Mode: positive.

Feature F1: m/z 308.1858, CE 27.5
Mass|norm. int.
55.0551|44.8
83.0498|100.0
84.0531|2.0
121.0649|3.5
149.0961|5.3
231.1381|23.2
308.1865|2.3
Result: Ion C17H26NO4+, likely [M+NH4]+ of C17H22O4; structure open. Class: Prenol lipids. Estimated probability 0.99.
Peak assignments: 308.1865: C17H26NO4+ precursor; 231.1381: C15H19O2+ loss of C2H7NO2; 149.0961: C10H13O+; 83.0498: C5H7O+; 55.0551: C4H7+
Possible structures for C17H22O4 [M+NH4]+ (probability): 9-acetoxythymol 3-O-tiglate, CC=C(C)C(=O)Oc1cc(C)ccc1C(C)COC(C)=O (39%); none of these (61%)

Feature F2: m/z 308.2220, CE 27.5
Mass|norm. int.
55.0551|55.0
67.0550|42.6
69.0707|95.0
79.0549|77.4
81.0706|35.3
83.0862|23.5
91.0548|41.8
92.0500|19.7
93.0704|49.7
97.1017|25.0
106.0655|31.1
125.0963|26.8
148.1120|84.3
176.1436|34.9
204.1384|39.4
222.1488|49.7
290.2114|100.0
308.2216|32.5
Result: Composition C18H30NO3+; not identified further. Estimated probability 1.00.
Peak assignments: 308.2216: C18H30NO3+ precursor; 290.2114: C18H28NO2+ loss of H2O; 222.1488: C13H20NO2+ loss of C5H10O; 204.1384: C13H18NO+; 176.1436: C12H18N+; 148.1120: C10H14N+; 125.0963: C8H13O+; 106.0655: C7H8N+; 97.1017: C7H13+; 93.0704: C7H9+; 92.0500: C6H6N+; 91.0548: C7H7+; 83.0862: C6H11+; 81.0706: C6H9+; 79.0549: C6H7+; 69.0707: C5H9+; 67.0550: C5H7+; 55.0551: C4H7+

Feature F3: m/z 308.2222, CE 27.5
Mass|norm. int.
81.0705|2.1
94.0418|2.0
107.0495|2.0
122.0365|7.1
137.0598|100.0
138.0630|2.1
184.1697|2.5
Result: C18H29NO3, seen as [M+H]+. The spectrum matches Dihydrocapsaicin, COc1cc(CNC(=O)CCCCCCC(C)C)ccc1O (MSI level 2). The spectrum does not separate it from n-vanillyldecanamide (CCCCCCCCCC(=O)NCc1ccc(O)c(OC)c1). (Phenols). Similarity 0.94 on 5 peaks.
Peak assignments: 184.1697: C11H22NO+; 137.0598: C8H9O2+; 81.0705: C6H9+

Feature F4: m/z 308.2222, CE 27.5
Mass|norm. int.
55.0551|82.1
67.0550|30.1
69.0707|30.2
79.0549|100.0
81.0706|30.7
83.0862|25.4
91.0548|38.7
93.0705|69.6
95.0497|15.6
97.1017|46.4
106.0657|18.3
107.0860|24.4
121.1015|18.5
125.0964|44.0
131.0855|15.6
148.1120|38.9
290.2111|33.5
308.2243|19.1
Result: Composition C18H30NO3+; not identified further. Estimated probability 1.00.
Peak assignments: 308.2243: C18H30NO3+ precursor; 290.2111: C18H28NO2+ loss of H2O; 148.1120: C10H14N+; 131.0855: C10H11+; 125.0964: C8H13O+; 121.1015: C9H13+; 107.0860: C8H11+; 106.0657: C7H8N+; 97.1017: C7H13+; 95.0497: C6H7O+; 93.0705: C7H9+; 91.0548: C7H7+; 83.0862: C6H11+; 81.0706: C6H9+; 79.0549: C6H7+; 69.0707: C5H9+; 67.0550: C5H7+; 55.0551: C4H7+

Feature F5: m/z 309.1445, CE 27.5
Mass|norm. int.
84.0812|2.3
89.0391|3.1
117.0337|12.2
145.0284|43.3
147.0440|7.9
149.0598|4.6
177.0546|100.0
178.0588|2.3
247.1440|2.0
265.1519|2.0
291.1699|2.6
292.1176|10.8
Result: Ion C15H21N2O5+, likely [M+H]+ of C15H20N2O5; structure open. Estimated probability 0.87.
Peak assignments: 292.1176: C15H18NO5+ loss of NH3; 177.0546: C10H9O3+; 149.0598: C9H9O2+; 147.0440: C9H7O2+; 145.0284: C9H5O2+; 117.0337: C8H5O+
Possible structures for C15H20N2O5 [M+H]+ (probability): COc1cc(C=CC(=O)NC(CCCN)C(=O)O)ccc1O (in silico) (6%); COc1cc(C=CC(=O)NCCCC(N)C(=O)O)ccc1O (in silico) (4%); none of these (90%)

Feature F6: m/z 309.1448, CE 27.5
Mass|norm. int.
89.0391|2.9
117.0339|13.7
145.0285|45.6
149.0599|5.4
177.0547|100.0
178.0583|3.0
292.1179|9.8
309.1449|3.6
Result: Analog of Feruloylputrescine (COc1cc(C=CC(=O)NCCCCN)ccc1O); mass difference +43.9898, +CO2. Likely C15H20N2O5, observed as [M+H]+. Suggests a carboxyl group added.
Peak assignments: 309.1449: C15H21N2O5+ precursor; 292.1179: C15H18NO5+ loss of NH3; 177.0547: C10H9O3+; 149.0599: C9H9O2+; 145.0285: C9H5O2+; 117.0339: C8H5O+; 89.0391: C7H5+

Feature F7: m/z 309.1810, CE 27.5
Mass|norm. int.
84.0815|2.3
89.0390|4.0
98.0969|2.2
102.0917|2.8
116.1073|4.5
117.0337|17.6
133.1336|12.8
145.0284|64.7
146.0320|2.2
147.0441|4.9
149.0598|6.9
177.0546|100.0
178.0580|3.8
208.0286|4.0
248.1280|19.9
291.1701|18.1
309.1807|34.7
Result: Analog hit: Feruloylputrescine | COc1cc(C=CC(=O)NCCCCN)ccc1O | [M+H]+ | delta +44.0262 | +C2H4O. Likely C16H24N2O4, observed as [M+H]+. Treat the relationship as a lead only. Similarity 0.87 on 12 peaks.
Peak assignments: 309.1807: C16H25N2O4+ precursor; 248.1280: C14H18NO3+ loss of C2H7NO; 177.0546: C10H9O3+; 149.0598: C9H9O2+; 147.0441: C9H7O2+; 145.0284: C9H5O2+; 133.1336: C6H17N2O+; 117.0337: C8H5O+; 116.1073: C6H14NO+; 89.0390: C7H5+

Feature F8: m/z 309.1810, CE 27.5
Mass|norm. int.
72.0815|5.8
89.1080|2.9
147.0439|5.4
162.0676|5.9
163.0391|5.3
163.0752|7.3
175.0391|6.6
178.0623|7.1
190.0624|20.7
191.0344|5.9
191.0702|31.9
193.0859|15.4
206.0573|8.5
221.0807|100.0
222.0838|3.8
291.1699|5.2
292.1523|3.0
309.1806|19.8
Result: Ion C16H25N2O4+, likely [M+H]+ of C16H24N2O4; structure open. Estimated probability 0.98.
Peak assignments: 309.1806: C16H25N2O4+ precursor; 291.1699: C16H23N2O3+ loss of H2O; 221.0807: C12H13O4+ loss of C4H12N2; 193.0859: C11H13O3+; 191.0702: C11H11O3+; 190.0624: C11H10O3+•; 163.0752: C10H11O2+; 163.0391: C9H7O3+; 147.0439: C9H7O2+; 72.0815: C4H10N+
Possible structures for C16H24N2O4 [M+H]+ (probability): COc1cc(C=CC(=O)NCCCCN)cc(OC)c1OC (in silico) (20%); none of these (80%)

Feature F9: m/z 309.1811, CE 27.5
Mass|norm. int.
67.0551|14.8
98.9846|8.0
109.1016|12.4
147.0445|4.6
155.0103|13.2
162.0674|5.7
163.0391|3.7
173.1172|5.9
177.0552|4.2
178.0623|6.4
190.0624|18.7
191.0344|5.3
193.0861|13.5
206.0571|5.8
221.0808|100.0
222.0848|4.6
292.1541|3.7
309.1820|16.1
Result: Ion C16H25N2O4+, likely [M+H]+ of C16H24N2O4; structure open. Class: Cinnamic acids and derivatives. Estimated probability 0.97.
Peak assignments: 309.1820: C16H25N2O4+ precursor; 221.0808: C12H13O4+ loss of C4H12N2; 193.0861: C11H13O3+; 190.0624: C11H10O3+•; 177.0552: C10H9O3+; 173.1172: C9H17O3+; 147.0445: C9H7O2+; 109.1016: C8H13+; 67.0551: C5H7+
Possible structures for C16H24N2O4 [M+H]+ (probability): COc1cc(C=CC(=O)NCCCCN)cc(OC)c1OC (in silico) (20%); none of these (80%)

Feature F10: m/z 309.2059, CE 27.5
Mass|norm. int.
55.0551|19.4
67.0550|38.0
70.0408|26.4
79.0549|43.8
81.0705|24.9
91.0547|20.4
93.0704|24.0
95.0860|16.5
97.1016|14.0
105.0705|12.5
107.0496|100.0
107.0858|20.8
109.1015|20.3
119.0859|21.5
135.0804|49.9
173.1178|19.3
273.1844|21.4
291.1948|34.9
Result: Composition C18H29O4+; not identified further. Estimated probability 1.00.
Peak assignments: 273.1844: C18H25O2+ loss of 2 H2O; 173.1178: C9H17O3+; 135.0804: C9H11O+; 119.0859: C9H11+; 109.1015: C8H13+; 107.0858: C8H11+; 107.0496: C7H7O+; 105.0705: C8H9+; 97.1016: C7H13+; 95.0860: C7H11+; 93.0704: C7H9+; 91.0547: C7H7+; 81.0705: C6H9+; 79.0549: C6H7+; 67.0550: C5H7+; 55.0551: C4H7+

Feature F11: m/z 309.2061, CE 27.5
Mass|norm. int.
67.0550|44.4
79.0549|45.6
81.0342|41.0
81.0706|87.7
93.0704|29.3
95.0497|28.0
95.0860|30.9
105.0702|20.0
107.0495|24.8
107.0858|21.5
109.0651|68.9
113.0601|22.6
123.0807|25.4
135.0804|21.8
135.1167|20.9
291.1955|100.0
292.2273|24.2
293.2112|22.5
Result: Composition C18H29O4+; not identified further. Estimated probability 1.00.
Peak assignments: 291.1955: C18H27O3+ loss of H2O; 135.1167: C10H15+; 135.0804: C9H11O+; 123.0807: C8H11O+; 113.0601: C6H9O2+; 109.0651: C7H9O+; 107.0858: C8H11+; 107.0495: C7H7O+; 105.0702: C8H9+; 95.0860: C7H11+; 95.0497: C6H7O+; 93.0704: C7H9+; 81.0706: C6H9+; 81.0342: C5H5O+; 79.0549: C6H7+; 67.0550: C5H7+

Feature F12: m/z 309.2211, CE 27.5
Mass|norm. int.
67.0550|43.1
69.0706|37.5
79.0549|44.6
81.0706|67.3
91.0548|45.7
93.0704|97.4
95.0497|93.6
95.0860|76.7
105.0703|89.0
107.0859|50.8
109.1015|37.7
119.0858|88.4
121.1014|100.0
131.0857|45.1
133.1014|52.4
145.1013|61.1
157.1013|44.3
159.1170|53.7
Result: Composition C22H29O+; not identified further. Estimated probability 0.97.
Peak assignments: 159.1170: C12H15+; 157.1013: C12H13+; 145.1013: C11H13+; 133.1014: C10H13+; 131.0857: C10H11+; 121.1014: C9H13+; 119.0858: C9H11+; 109.1015: C8H13+; 107.0859: C8H11+; 105.0703: C8H9+; 95.0860: C7H11+; 95.0497: C6H7O+; 93.0704: C7H9+; 91.0548: C7H7+; 81.0706: C6H9+; 79.0549: C6H7+; 69.0706: C5H9+; 67.0550: C5H7+
Possible structures (probability): CC(C=CC=C(C)C=CC1C(C)=CC(O)CC1(C)C)=CC=CC=O as [M+H-H2O]+ (19%); CC(C=CC=C(C)C=CC=CC1=C(C)C=CCC1(C)C)=CC=O as [M+H]+ (11%); 2,6,11,15-tetramethyloctadeca-2,4,6,8,10,12,14,16-octaenal, CC=CC(C)=CC=CC(C)=CC=CC=C(C)C=CC=C(C)C=O as [M+H]+ (4%); none of these (66%)

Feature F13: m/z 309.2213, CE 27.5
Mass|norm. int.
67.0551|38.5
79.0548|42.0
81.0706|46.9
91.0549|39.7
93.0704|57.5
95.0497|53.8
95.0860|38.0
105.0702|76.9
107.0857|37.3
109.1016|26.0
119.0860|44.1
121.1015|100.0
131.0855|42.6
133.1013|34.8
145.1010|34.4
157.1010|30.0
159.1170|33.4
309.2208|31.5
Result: Composition C22H29O+; not identified further. Estimated probability 0.97.
Peak assignments: 309.2208: C22H29O+ precursor; 159.1170: C12H15+; 157.1010: C12H13+; 145.1010: C11H13+; 133.1013: C10H13+; 131.0855: C10H11+; 121.1015: C9H13+; 119.0860: C9H11+; 109.1016: C8H13+; 107.0857: C8H11+; 105.0702: C8H9+; 95.0860: C7H11+; 95.0497: C6H7O+; 93.0704: C7H9+; 91.0549: C7H7+; 81.0706: C6H9+; 79.0548: C6H7+; 67.0551: C5H7+
Possible structures (probability): CC(C=CC=C(C)C=CC1C(C)=CC(O)CC1(C)C)=CC=CC=O as [M+H-H2O]+ (19%); CC(C=CC=C(C)C=CC=CC1=C(C)C=CCC1(C)C)=CC=O as [M+H]+ (11%); 2,6,11,15-tetramethyloctadeca-2,4,6,8,10,12,14,16-octaenal, CC=CC(C)=CC=CC(C)=CC=CC=C(C)C=CC=C(C)C=O as [M+H]+ (4%); none of these (66%)

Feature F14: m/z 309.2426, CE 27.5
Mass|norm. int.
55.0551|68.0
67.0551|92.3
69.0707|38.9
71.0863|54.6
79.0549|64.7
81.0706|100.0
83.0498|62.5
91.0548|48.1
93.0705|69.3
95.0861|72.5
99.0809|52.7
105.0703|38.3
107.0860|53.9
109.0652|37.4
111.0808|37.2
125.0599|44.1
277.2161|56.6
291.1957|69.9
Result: Composition C19H33O3+; not identified further. Estimated probability 1.00.
Peak assignments: 277.2161: C18H29O2+ loss of CH4O; 125.0599: C7H9O2+; 111.0808: C7H11O+; 109.0652: C7H9O+; 107.0860: C8H11+; 105.0703: C8H9+; 99.0809: C6H11O+; 95.0861: C7H11+; 93.0705: C7H9+; 91.0548: C7H7+; 83.0498: C5H7O+; 81.0706: C6H9+; 79.0549: C6H7+; 71.0863: C5H11+; 69.0707: C5H9+; 67.0551: C5H7+; 55.0551: C4H7+

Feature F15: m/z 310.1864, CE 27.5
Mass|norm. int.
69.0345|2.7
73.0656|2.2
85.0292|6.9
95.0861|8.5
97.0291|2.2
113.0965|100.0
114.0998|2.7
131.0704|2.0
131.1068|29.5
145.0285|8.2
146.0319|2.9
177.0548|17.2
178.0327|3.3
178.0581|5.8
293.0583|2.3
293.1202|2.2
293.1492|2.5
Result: Ion C13H28NO7+, likely [M+NH4]+ of C13H24O7; structure open. Estimated probability 0.94.
Peak assignments: 145.0285: C9H5O2+; 131.1068: C7H15O2+; 113.0965: C7H13O+; 95.0861: C7H11+; 85.0292: C4H5O2+

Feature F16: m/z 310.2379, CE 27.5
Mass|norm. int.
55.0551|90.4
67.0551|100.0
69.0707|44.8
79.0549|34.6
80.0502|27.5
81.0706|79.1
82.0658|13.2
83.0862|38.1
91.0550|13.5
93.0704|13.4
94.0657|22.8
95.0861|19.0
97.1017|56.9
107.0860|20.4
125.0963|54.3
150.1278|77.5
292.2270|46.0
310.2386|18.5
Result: Composition C18H32NO3+; not identified further. Estimated probability 0.99.
Peak assignments: 310.2386: C18H32NO3+ precursor; 292.2270: C18H30NO2+ loss of H2O; 150.1278: C10H16N+; 125.0963: C8H13O+; 107.0860: C8H11+; 97.1017: C7H13+; 95.0861: C7H11+; 94.0657: C6H8N+; 93.0704: C7H9+; 91.0550: C7H7+; 83.0862: C6H11+; 82.0658: C5H8N+; 81.0706: C6H9+; 80.0502: C5H6N+; 79.0549: C6H7+; 69.0707: C5H9+; 67.0551: C5H7+; 55.0551: C4H7+

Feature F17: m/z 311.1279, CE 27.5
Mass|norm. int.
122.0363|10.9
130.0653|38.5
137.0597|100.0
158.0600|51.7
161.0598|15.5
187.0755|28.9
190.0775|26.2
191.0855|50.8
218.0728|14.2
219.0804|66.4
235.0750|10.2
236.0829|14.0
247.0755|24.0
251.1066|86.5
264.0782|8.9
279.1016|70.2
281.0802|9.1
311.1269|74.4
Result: Composition C19H19O4+; not identified further. Estimated probability 1.00.
Peak assignments: 311.1269: C19H19O4+ precursor; 279.1016: C18H15O3+ loss of CH4O; 251.1066: C17H15O2+ loss of C2H4O2; 247.0755: C17H11O2+ loss of C2H8O2; 236.0829: C16H12O2+•; 235.0750: C16H11O2+ loss of C3H8O2; 219.0804: C16H11O+ loss of C3H8O3; 218.0728: C16H10O+•; 191.0855: C15H11+; 190.0775: C15H10+•; 187.0755: C12H11O2+; 161.0598: C10H9O2+; 137.0597: C8H9O2+; 122.0363: C7H6O2+•

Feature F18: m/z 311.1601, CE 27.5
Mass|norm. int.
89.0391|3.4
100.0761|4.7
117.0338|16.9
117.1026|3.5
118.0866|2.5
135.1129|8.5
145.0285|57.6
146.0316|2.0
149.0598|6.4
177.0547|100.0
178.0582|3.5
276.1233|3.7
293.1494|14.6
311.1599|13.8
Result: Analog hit: Feruloylputrescine | COc1cc(C=CC(=O)NCCCCN)ccc1O | [M+H]+ | delta +46.0055 | +CH2O2. So [M+H]+ of C15H22N2O5. The scaffold is a hypothesis. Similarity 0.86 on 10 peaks.
Peak assignments: 311.1599: C15H23N2O5+ precursor; 177.0547: C10H9O3+; 149.0598: C9H9O2+; 145.0285: C9H5O2+; 135.1129: C5H15N2O2+; 118.0866: C5H12NO2+; 117.0338: C8H5O+; 89.0391: C7H5+

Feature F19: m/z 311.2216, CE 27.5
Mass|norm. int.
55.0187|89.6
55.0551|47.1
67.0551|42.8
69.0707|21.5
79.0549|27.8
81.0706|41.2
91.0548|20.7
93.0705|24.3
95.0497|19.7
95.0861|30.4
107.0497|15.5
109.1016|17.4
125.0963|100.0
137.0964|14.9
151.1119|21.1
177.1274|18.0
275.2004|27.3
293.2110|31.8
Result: Composition C18H31O4+; not identified further. Estimated probability 1.00.
Peak assignments: 293.2110: C18H29O3+ loss of H2O; 275.2004: C18H27O2+ loss of 2 H2O; 177.1274: C12H17O+; 151.1119: C10H15O+; 137.0964: C9H13O+; 125.0963: C8H13O+; 109.1016: C8H13+; 107.0497: C7H7O+; 95.0861: C7H11+; 95.0497: C6H7O+; 93.0705: C7H9+; 91.0548: C7H7+; 81.0706: C6H9+; 79.0549: C6H7+; 69.0707: C5H9+; 67.0551: C5H7+; 55.0551: C4H7+; 55.0187: C3H3O+

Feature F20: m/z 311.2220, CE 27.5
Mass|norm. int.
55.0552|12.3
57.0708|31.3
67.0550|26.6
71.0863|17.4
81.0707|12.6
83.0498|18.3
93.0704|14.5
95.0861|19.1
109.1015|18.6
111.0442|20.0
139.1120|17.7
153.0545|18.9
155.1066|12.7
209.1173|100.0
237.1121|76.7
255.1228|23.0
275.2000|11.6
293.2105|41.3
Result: Composition C18H31O4+; not identified further. Estimated probability 0.99.
Peak assignments: 275.2000: C18H27O2+ loss of 2 H2O; 209.1173: C12H17O3+; 155.1066: C9H15O2+; 153.0545: C8H9O3+; 139.1120: C9H15O+; 111.0442: C6H7O2+; 109.1015: C8H13+; 95.0861: C7H11+; 93.0704: C7H9+; 83.0498: C5H7O+; 81.0707: C6H9+; 71.0863: C5H11+; 67.0550: C5H7+; 57.0708: C4H9+; 55.0552: C4H7+

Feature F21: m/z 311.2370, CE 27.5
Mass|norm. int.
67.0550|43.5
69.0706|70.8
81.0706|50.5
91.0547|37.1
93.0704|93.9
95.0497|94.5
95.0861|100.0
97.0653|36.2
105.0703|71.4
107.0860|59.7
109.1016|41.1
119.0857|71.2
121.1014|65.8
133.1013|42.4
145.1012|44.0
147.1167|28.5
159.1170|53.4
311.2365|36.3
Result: Composition C22H31O+; not identified further. Estimated probability 0.99.
Peak assignments: 311.2365: C22H31O+ precursor; 159.1170: C12H15+; 147.1167: C11H15+; 145.1012: C11H13+; 133.1013: C10H13+; 121.1014: C9H13+; 119.0857: C9H11+; 109.1016: C8H13+; 107.0860: C8H11+; 105.0703: C8H9+; 97.0653: C6H9O+; 95.0861: C7H11+; 95.0497: C6H7O+; 93.0704: C7H9+; 91.0547: C7H7+; 81.0706: C6H9+; 69.0706: C5H9+; 67.0550: C5H7+
Possible structures (probability): Desogestrel, C#CC1(O)CCC2C3CCC4=CCCCC4C3C(=C)CC21CC as [M+H]+ (7%); CC(C=CC=C(C)C1=CC2=C(C)CCCC2(C)CCC1)=CC=O as [M+H]+ (7%); CC(C=CC=C(C)C1=CC2=C(CCC1)CCCC2(C)C)=CC=O as [M+H]+ (6%); CC12Cc3cocc3CC1CCC1C2CCC2(C)C1CCC2(C)O as [M+H-H2O]+ (4%); none of these (76%)

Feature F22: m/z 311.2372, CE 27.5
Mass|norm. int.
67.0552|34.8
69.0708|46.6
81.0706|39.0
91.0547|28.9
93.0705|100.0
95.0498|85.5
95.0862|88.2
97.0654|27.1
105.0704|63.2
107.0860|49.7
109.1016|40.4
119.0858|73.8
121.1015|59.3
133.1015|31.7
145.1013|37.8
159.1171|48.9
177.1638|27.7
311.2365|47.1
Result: Composition C22H31O+; not identified further. Estimated probability 0.99.
Peak assignments: 311.2365: C22H31O+ precursor; 177.1638: C13H21+; 159.1171: C12H15+; 145.1013: C11H13+; 133.1015: C10H13+; 121.1015: C9H13+; 119.0858: C9H11+; 109.1016: C8H13+; 107.0860: C8H11+; 105.0704: C8H9+; 97.0654: C6H9O+; 95.0862: C7H11+; 95.0498: C6H7O+; 93.0705: C7H9+; 91.0547: C7H7+; 81.0706: C6H9+; 69.0708: C5H9+; 67.0552: C5H7+
Possible structures (probability): Desogestrel, C#CC1(O)CCC2C3CCC4=CCCCC4C3C(=C)CC21CC as [M+H]+ (7%); CC(C=CC=C(C)C1=CC2=C(C)CCCC2(C)CCC1)=CC=O as [M+H]+ (7%); CC(C=CC=C(C)C1=CC2=C(CCC1)CCCC2(C)C)=CC=O as [M+H]+ (6%); CC12Cc3cocc3CC1CCC1C2CCC2(C)C1CCC2(C)O as [M+H-H2O]+ (4%); none of these (76%)

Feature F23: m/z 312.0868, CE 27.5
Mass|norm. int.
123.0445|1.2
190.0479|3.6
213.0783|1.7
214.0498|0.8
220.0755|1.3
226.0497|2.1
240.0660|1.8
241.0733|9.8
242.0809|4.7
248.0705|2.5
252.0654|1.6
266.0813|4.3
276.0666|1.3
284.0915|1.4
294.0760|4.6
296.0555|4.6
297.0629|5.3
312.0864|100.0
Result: Ion C17H14NO5+, likely [M+H]+ of C17H13NO5; structure open. Estimated probability 0.86.
Peak assignments: 312.0864: C17H14NO5+ precursor; 297.0629: C16H11NO5+•; 296.0555: C16H10NO5+ loss of CH4; 294.0760: C17H12NO4+ loss of H2O; 284.0915: C16H14NO4+ loss of CO; 276.0666: C17H10NO3+ loss of 2 H2O; 266.0813: C16H12NO3+ loss of CH2O2; 252.0654: C15H10NO3+ loss of C2H4O2; 248.0705: C16H10NO2+ loss of CH2O2 + H2O; 242.0809: C14H12NO3+ loss of C3H2O2; 241.0733: C14H11NO3+•; 240.0660: C14H10NO3+ loss of C3H4O2; 226.0497: C13H8NO3+ loss of C4H6O2; 220.0755: C15H10NO+ loss of C2H4O4; 214.0498: C12H8NO3+ loss of C5H6O2; 213.0783: C13H11NO2+•; 123.0445: C7H7O2+

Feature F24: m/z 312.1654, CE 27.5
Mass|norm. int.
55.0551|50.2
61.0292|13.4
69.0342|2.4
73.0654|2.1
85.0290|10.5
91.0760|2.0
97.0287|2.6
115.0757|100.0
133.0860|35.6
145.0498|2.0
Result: Ion C12H26NO8+, likely [M+NH4]+ of C12H22O8; structure open. Estimated probability 0.92.
Peak assignments: 133.0860: C6H13O3+; 115.0757: C6H11O2+; 85.0290: C4H5O2+; 61.0292: C2H5O2+; 55.0551: C4H7+

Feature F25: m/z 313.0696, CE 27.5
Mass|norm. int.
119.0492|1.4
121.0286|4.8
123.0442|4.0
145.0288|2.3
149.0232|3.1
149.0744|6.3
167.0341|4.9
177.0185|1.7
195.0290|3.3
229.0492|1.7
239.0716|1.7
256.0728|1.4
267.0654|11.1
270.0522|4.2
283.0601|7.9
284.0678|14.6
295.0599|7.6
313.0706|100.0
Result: Ion C17H13O6+, likely [M+H]+ of C17H12O6; structure open. Estimated probability 0.94.
Peak assignments: 313.0706: C17H13O6+ precursor; 295.0599: C17H11O5+ loss of H2O; 284.0678: C16H12O5+•; 283.0601: C16H11O5+ loss of CH2O; 270.0522: C15H10O5+•; 267.0654: C16H11O4+ loss of CH2O2; 239.0716: C15H11O3+ loss of C2H2O3; 229.0492: C13H9O4+ loss of C4H4O2; 195.0290: C9H7O5+; 177.0185: C9H5O4+; 167.0341: C8H7O4+; 149.0232: C8H5O3+; 145.0288: C9H5O2+; 123.0442: C7H7O2+; 121.0286: C7H5O2+; 119.0492: C8H7O+

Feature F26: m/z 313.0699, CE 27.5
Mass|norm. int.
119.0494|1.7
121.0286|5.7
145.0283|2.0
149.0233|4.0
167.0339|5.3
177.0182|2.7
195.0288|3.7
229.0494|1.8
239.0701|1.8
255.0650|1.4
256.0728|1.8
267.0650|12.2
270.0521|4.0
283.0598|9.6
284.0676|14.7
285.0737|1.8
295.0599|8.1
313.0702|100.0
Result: Ion C17H13O6+, likely [M+H]+ of C17H12O6; structure open. Class: Flavonoids. Estimated probability 0.97.
Peak assignments: 313.0702: C17H13O6+ precursor; 295.0599: C17H11O5+ loss of H2O; 284.0676: C16H12O5+•; 283.0598: C16H11O5+ loss of CH2O; 270.0521: C15H10O5+•; 267.0650: C16H11O4+ loss of CH2O2; 256.0728: C15H12O4+•; 255.0650: C15H11O4+ loss of C2H2O2; 239.0701: C15H11O3+ loss of C2H2O3; 229.0494: C13H9O4+ loss of C4H4O2; 195.0288: C9H7O5+; 177.0182: C9H5O4+; 167.0339: C8H7O4+; 149.0233: C8H5O3+; 145.0283: C9H5O2+; 121.0286: C7H5O2+; 119.0494: C8H7O+

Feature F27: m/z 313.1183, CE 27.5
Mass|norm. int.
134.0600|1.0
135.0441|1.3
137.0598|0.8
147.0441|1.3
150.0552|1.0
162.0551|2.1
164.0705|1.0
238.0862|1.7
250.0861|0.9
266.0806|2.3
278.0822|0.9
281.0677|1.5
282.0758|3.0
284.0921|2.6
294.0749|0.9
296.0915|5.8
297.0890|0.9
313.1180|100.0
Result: Composition C17H17N2O4+; not identified further. Estimated probability 0.99.
Peak assignments: 313.1180: C17H17N2O4+ precursor; 296.0915: C17H14NO4+ loss of NH3; 284.0921: C16H14NO4+ loss of CH3N; 282.0758: C16H12NO4+ loss of CH5N; 281.0677: C16H11NO4+•; 278.0822: C17H12NO3+ loss of H2O + NH3; 266.0806: C16H12NO3+ loss of CH5NO; 250.0861: C16H12NO2+ loss of CH5NO2; 238.0862: C15H12NO2+ loss of C2H5NO2; 164.0705: C9H10NO2+; 162.0551: C9H8NO2+; 150.0552: C8H8NO2+; 147.0441: C9H7O2+; 137.0598: C8H9O2+; 135.0441: C8H7O2+; 134.0600: C8H8NO+

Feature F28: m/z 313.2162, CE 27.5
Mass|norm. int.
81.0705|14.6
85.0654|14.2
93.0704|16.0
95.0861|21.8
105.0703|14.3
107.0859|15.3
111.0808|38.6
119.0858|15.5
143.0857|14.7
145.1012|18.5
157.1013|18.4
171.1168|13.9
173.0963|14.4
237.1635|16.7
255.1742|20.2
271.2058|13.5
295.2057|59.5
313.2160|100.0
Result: Composition C21H29O2+; not identified further. Estimated probability 0.99.
Peak assignments: 313.2160: C21H29O2+ precursor; 295.2057: C21H27O+ loss of H2O; 271.2058: C19H27O+ loss of C2H2O; 255.1742: C18H23O+ loss of C3H6O; 237.1635: C18H21+ loss of C3H8O2; 173.0963: C12H13O+; 171.1168: C13H15+; 157.1013: C12H13+; 145.1012: C11H13+; 143.0857: C11H11+; 119.0858: C9H11+; 111.0808: C7H11O+; 107.0859: C8H11+; 105.0703: C8H9+; 95.0861: C7H11+; 93.0704: C7H9+; 85.0654: C5H9O+; 81.0705: C6H9+
Possible structures (probability): Dydrogesterone, CC(=O)C1CCC2C3=CC=C4CC(=O)CCC4(C)C3CCC12C as [M+H]+ (in silico) (8%); 6beta-hydroxyprogesterone, CC(=O)C1CCC2C3CC(O)C4=CC(=O)CCC4(C)C3CCC12C as [M+H-H2O]+ (8%); 11alpha,12alpha-Epoxy-5beta-pregnane-3,20-dione, CC(=O)C1CCC2C3CCC4CC(=O)CCC4(C)C3C3OC3C12C as [M+H-H2O]+ (5%); CC(=O)C1CCC2C3=CC=C4CCCC(O)(O)C4(C)C3CCC12C as [M+H-H2O]+ (4%); none of these (75%)

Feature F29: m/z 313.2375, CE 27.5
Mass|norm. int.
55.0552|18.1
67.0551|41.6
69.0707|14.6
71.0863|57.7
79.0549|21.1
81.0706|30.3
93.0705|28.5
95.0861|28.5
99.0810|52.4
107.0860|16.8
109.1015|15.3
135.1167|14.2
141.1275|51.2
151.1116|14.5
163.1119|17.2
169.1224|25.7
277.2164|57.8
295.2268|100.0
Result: Composition C18H33O4+; not identified further. Estimated probability 1.00.
Peak assignments: 295.2268: C18H31O3+ loss of H2O; 277.2164: C18H29O2+ loss of 2 H2O; 169.1224: C10H17O2+; 163.1119: C11H15O+; 151.1116: C10H15O+; 141.1275: C9H17O+; 135.1167: C10H15+; 109.1015: C8H13+; 107.0860: C8H11+; 99.0810: C6H11O+; 95.0861: C7H11+; 93.0705: C7H9+; 81.0706: C6H9+; 79.0549: C6H7+; 71.0863: C5H11+; 69.0707: C5H9+; 67.0551: C5H7+; 55.0552: C4H7+

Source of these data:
Species named by the depositors: Sagittaria trifolia
MS platform: Q Exactive
Dataset: Reference metabolome of Sagittaria trifolia, several tissues, redundant spectra removed
